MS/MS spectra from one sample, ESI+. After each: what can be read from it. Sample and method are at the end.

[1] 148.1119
- 84.044 11
- 102.055 4
- 105.070 100 "C8H9+ (C2H5N lost)"
- 106.073 6
- 130.050 3
- 148.112 15 "precursor"
Which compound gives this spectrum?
Ion formula C10H14N+; adduct and structure open. It comes off at 385 s.

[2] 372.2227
- 53.982 4
- 56.938 4
- 73.029 72 "C3H5O2+"
- 89.060 100 "C4H9O2+"
- 127.868 5
- 133.086 63 "C6H13O3+"
- 149.132 5 "C11H17+"
- 177.112 8 "C8H17O4+"
- 265.892 5
- 327.201 40 "C14H31O8+ (CH3NO lost)"
- 355.196 7 "C15H31O9+ (NH3 lost)"
What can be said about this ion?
Ion C15H34NO9+, likely [M+NH4]+ of C15H30O9; structure open. Class: Carboxylic acids and derivatives. It comes off at 383 s.
Candidates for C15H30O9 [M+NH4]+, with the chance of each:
  O=COCCOCCOCCOCCOCCOCCOCCO (in silico) 0.22
  O=C(O)CCOCCOCCOCCOCCOCCOCCO 0.05
  something else 0.73

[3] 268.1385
- 51.918 3
- 61.013 3
- 73.029 100 "C3H5O2+"
- 87.044 4 "C4H7O2+"
- 89.060 24 "C4H9O2+"
- 98.984 8
- 115.124 3
- 133.086 6 "C6H13O3+"
- 137.046 4
- 195.123 27 "C8H19O5+ (C2H3NO2 lost)"
- 223.119 6
Best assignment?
Ion C10H22NO7+, likely [M+NH4]+ of C10H18O7; structure open. Class: Carboxylic acids and derivatives. It comes off at 395 s.
Candidates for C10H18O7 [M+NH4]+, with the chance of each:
  2-[2-[2-(2-formyloxyethoxy)ethoxy]ethoxy]ethyl formate, O=COCCOCCOCCOCCOC=O 0.44
  O=CC(=O)OCCOCCOCCOCCO (in silico) 0.06
  something else 0.50

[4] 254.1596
- 55.994 6
- 73.029 13 "C3H5O2+"
- 76.894 5
- 87.044 100 "C4H7O2+"
- 93.886 6
- 112.884 7
- 131.070 12 "C6H11O3+"
- 151.096 8 "C6H15O4+"
Best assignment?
Ion C10H24NO6+, likely [M+NH4]+ of C10H20O6; structure open. It comes off at 398 s.
Candidates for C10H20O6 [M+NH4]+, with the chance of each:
  O=CCOCCOCCOCCOCCO 0.07
  2-[2-[2-(2-hydroxyethoxy)ethoxy]ethoxy]ethyl acetate, CC(=O)OCCOCCOCCOCCO (in silico) 0.03
  something else 0.90

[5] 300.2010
- 58.909 4
- 86.966 5
- 89.060 100 "C4H9O2+ from *CCOCCO"
- 102.092 4
- 133.086 58 "C6H13O3+ from *CCOCCOCCO"
- 168.883 4
- 177.113 10
- 201.874 6
- 243.279 4
- 283.175 52 "C12H27O7+ (NH3 lost)"
Which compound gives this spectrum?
[M+NH4]+ of C12H26O7: Hexaethylene glycol, OCCOCCOCCOCCOCCOCCO. Class: Organooxygen compounds. It comes off at 392 s.
Candidates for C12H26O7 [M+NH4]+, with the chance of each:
  Hexaethylene glycol, OCCOCCOCCOCCOCCOCCO 0.93
  something else 0.07

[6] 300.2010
- 89.060 100 "C4H9O2+ from *CCOCCO"
- 133.086 56 "C6H13O3+ from *CCOCCOCCO"
- 177.113 18
- 283.174 32 "C12H27O7+ (NH3 lost)"
Best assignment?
[M+NH4]+ of C12H26O7: Hexaethylene glycol, OCCOCCOCCOCCOCCOCCO. Class: Organooxygen compounds. It comes off at 402 s.
Candidates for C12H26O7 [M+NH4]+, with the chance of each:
  Hexaethylene glycol, OCCOCCOCCOCCOCCOCCO 0.94
  something else 0.06

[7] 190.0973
- 66.034 8 "C4H4N+"
- 84.044 20 "C4H6NO+"
- 107.060 40 "C6H7N2+ (C4H5NO lost)"
- 121.973 5
- 122.964 3
- 123.972 11
- 125.071 40 "C6H9N2O+ (C4H3N lost)"
- 130.025 2
- 138.959 2
- 148.087 10 "C8H10N3+ (C2H2O lost)"
- 149.070 5 "C8H9N2O+ (C2H3N lost)"
- 149.082 5
- 150.055 3
- 156.911 1
- 167.962 2
- 172.087 2 "C10H10N3+ (H2O lost)"
- 173.083 2
- 180.034 1
- 190.097 100 "precursor"
Best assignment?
Ion C10H12N3O+, likely [M+H]+ of C10H11N3O; structure open. It comes off at 401 s.
Candidates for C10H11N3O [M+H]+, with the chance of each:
  Cc1cc(C)n2c(=O)cc(C)nc2n1 (in silico) 0.20
  something else 0.80

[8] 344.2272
- 87.886 3
- 89.060 100 "C4H9O2+ from *CCOCCO"
- 102.000 4
- 107.070 4 "C4H11O3+ from *OCCOCCO"
- 132.044 4
- 133.086 58 "C6H13O3+ from *CCOCCOCCO"
- 150.130 4
- 177.112 7 "C8H17O4+ from *CCOCCOCCOCCO"
- 307.773 5
- 327.201 23 "C14H31O8+ (NH3 lost)"
Best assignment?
[M+NH4]+ of C14H30O8: heptaethylene glycol, OCCOCCOCCOCCOCCOCCOCCO. Class: Organooxygen compounds. It comes off at 383 s.
Candidates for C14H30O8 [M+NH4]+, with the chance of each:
  heptaethylene glycol, OCCOCCOCCOCCOCCOCCOCCO 0.95
  something else 0.05

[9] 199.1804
- 60.045 4
- 69.099 5
- 74.097 100 "C4H12N+"
- 76.101 4
- 100.076 29 "C5H10NO+ (C6H13N lost)"
- 111.091 6 "C6H11N2+ (C5H12O lost)"
- 132.991 5
- 139.086 11
- 148.977 5
- 154.159 5 "C10H20N+ (CH3NO lost)"
- 158.155 34 "C9H20NO+ (C2H3N lost)"
- 199.180 34 "precursor"
Best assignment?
Ion formula C11H23N2O+; adduct and structure open. It comes off at 390 s.

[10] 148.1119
- 84.044 12
- 102.055 4
- 105.070 100 "C8H9+ (C2H5N lost)"
- 106.073 5
- 130.050 4
- 148.112 15 "precursor"
Which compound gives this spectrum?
Ion formula C10H14N+; adduct and structure open. It comes off at 395 s.

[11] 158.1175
- 56.050 20 "C3H6N+"
- 57.070 7 "C4H9+"
- 60.045 4
- 69.070 11 "C5H9+ (C3H7NO2 lost)"
- 70.065 8 "C4H8N+ (C4H8O2 lost)"
- 72.081 9 "C4H10N+ (C4H6O2 lost)"
- 86.096 38 "C5H12N+ (C3H4O2 lost)"
- 98.060 3
- 98.097 2
- 99.080 7 "C6H11O+ (C2H5NO lost)"
- 100.075 6 "C5H10NO+ (C3H6O lost)"
- 102.055 18 "C4H8NO2+ (C4H8 lost)"
- 102.091 26 "C5H12NO+ (C3H4O lost)"
- 112.112 100 "C7H14N+ (CH2O2 lost)"
- 113.115 4
- 118.087 2
- 130.123 7 "C7H16NO+ (CO lost)"
- 158.118 23 "precursor"
Best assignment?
Ion C8H16NO2+, likely [M+H]+ of C8H15NO2; structure open. It comes off at 390 s.
Candidates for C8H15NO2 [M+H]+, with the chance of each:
  2-(ethenylamino)-4-methylpentanoic acid, C=CNC(CC(C)C)C(=O)O 0.13
  2-methyl-4-(2-methylpropyl)-1,3-oxazolidin-5-one, CC(C)CC1NC(C)OC1=O 0.04
  something else 0.83

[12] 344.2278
- 56.937 3
- 59.990 4
- 89.060 100 "C4H9O2+ from *CCOCCO"
- 133.086 52 "C6H13O3+ from *CCOCCOCCO"
- 206.049 4
- 323.749 5
- 327.199 32
What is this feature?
[M+NH4]+ of C14H30O8: heptaethylene glycol, OCCOCCOCCOCCOCCOCCOCCO. Class: Organooxygen compounds. It comes off at 394 s.
Candidates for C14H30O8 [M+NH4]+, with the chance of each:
  heptaethylene glycol, OCCOCCOCCOCCOCCOCCOCCO 0.94
  something else 0.06

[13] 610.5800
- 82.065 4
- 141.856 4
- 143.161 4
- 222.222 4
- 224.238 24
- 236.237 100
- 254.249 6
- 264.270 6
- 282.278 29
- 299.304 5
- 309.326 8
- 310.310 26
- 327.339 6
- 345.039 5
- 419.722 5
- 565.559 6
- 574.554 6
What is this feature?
Unknown. It comes off at 384 s.

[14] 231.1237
- 66.034 1 "C4H4N+"
- 82.065 5 "C5H8N+"
- 83.060 6 "C4H7N2+"
- 84.045 1 "C4H6NO+"
- 107.060 12 "C6H7N2+"
- 118.949 1
- 120.966 1
- 121.075 1
- 121.973 6
- 123.972 4
- 124.088 1
- 125.071 3 "C6H9N2O+"
- 148.087 13 "C8H10N3+ (C4H5NO lost)"
- 149.071 7 "C8H9N2O+ (C4H6N2 lost)"
- 150.066 16 "C7H8N3O+ (C5H7N lost)"
- 165.963 2
- 167.962 2
- 172.087 1 "C10H10N3+ (C2H5NO lost)"
- 173.031 2
- 189.113 5 "C10H13N4+ (C2H2O lost)"
- 190.097 6 "C10H12N3O+ (C2H3N lost)"
- 231.124 100 "precursor"
What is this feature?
Ion formula C12H15N4O+; adduct and structure open. It comes off at 395 s.

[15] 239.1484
- 73.029 49 "C3H5O2+"
- 87.044 6 "C4H7O2+"
- 89.060 100 "C4H9O2+"
- 98.992 3
- 133.086 49 "C6H13O3+"
- 144.165 3
- 151.097 4
- 180.023 3
- 195.123 27 "C8H19O5+ (C2H4O lost)"
What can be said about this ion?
Ion formula C10H23O6+; adduct and structure open. Class: Organooxygen compounds. It comes off at 386 s.

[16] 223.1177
- 73.029 100 "C3H5O2+"
- 77.908 3
- 89.060 54 "C4H9O2+"
- 113.964 12
- 133.086 12 "C6H13O3+ (C3H6O3 lost)"
- 141.959 4
- 155.975 16
- 156.983 4
- 159.970 4
- 163.087 4
- 164.082 32
- 177.112 4
- 177.957 6
- 195.123 8 "C8H19O5+ (CO lost)"
- 200.973 13
Which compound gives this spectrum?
Ion C9H19O6+, likely [M+H]+ of C9H18O6; structure open. Class: Carboxylic acids and derivatives. It comes off at 392 s.
Candidates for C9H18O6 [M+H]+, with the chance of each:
  2-[2-[2-(2-hydroxyethoxy)ethoxy]ethoxy]ethyl formate, O=COCCOCCOCCOCCO 0.62
  something else 0.38

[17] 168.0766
- 59.061 4 "C2H7N2+"
- 85.040 4
- 89.060 6
- 109.040 4 "C5H5N2O+ (C2H5NO lost)"
- 125.082 12
- 126.066 30 "C5H8N3O+ (C2H2O lost)"
- 127.050 5 "C5H7N2O2+ (C2H3N lost)"
- 127.061 5
- 150.066 100 "C7H8N3O+ (H2O lost)"
- 151.070 3
- 168.077 85 "precursor"
Which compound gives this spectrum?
Ion C7H10N3O2+, likely [M+H]+ of C7H9N3O2; structure open. It comes off at 387 s.
Candidates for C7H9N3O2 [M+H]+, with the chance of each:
  N-(6-methoxypyrimidin-4-yl)acetamide, COc1cc(NC(C)=O)ncn1 0.06
  CC(=O)c1c(N)nc(C)[nH]c1=O (in silico) 0.04
  N-(2-methyl-6-oxo-1H-pyrimidin-4-yl)acetamide, CC(=O)Nc1cc(=O)[nH]c(C)n1 (in silico) 0.03
  something else 0.87

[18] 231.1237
- 82.065 5 "C5H8N+"
- 83.060 8 "C4H7N2+"
- 84.044 1 "C4H6NO+"
- 107.060 14 "C6H7N2+"
- 119.957 1
- 121.972 6
- 123.972 4
- 125.071 2 "C6H9N2O+"
- 130.024 1
- 138.960 1
- 148.087 11 "C8H10N3+ (C4H5NO lost)"
- 149.071 7 "C8H9N2O+ (C4H6N2 lost)"
- 150.066 18 "C7H8N3O+ (C5H7N lost)"
- 154.834 1
- 165.963 4
- 167.962 2
- 189.113 1 "C10H13N4+ (C2H2O lost)"
- 190.097 5 "C10H12N3O+ (C2H3N lost)"
- 231.124 100 "precursor"
Identity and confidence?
Ion C12H15N4O+, likely [M+H]+ of C12H14N4O; structure open. It comes off at 385 s.
Candidates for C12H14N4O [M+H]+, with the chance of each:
  Cc1cc(-n2c(C)nc(C)cc2=O)nc(C)n1 (in silico) 0.06
  Cc1cc(N2N=C(C3CC3)CC2=O)nc(C)n1 0.04
  something else 0.90

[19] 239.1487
- 53.924 2
- 73.029 42 "C3H5O2+"
- 87.044 5 "C4H7O2+"
- 89.060 100 "C4H9O2+"
- 107.070 2
- 133.086 37 "C6H13O3+"
- 177.111 3
- 179.093 3
- 195.123 27 "C8H19O5+ (C2H4O lost)"
What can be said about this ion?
Ion formula C10H23O6+; adduct and structure open. Class: Organooxygen compounds. It comes off at 396 s.

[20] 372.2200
- 73.029 67 "C3H5O2+"
- 81.070 5 "C6H9+"
- 89.060 100 "C4H9O2+"
- 97.908 4
- 133.086 62 "C6H13O3+"
- 177.112 11 "C8H17O4+"
- 234.817 5
- 268.855 5
- 327.201 36 "C14H31O8+ (CH3NO lost)"
Identity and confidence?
Ion C15H34NO9+, likely [M+NH4]+ of C15H30O9; structure open. Class: Carboxylic acids and derivatives. It comes off at 394 s.
Candidates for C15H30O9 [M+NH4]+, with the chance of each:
  O=COCCOCCOCCOCCOCCOCCOCCO (in silico) 0.22
  O=C(O)CCOCCOCCOCCOCCOCCOCCO 0.05
  something else 0.73

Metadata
Source given for the study: environmental samples
MS platform: Q Exactive
Preparation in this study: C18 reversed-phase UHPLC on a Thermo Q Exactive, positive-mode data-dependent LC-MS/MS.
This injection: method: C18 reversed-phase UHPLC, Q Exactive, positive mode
Study: EMP 500 Metabolomics
Tags: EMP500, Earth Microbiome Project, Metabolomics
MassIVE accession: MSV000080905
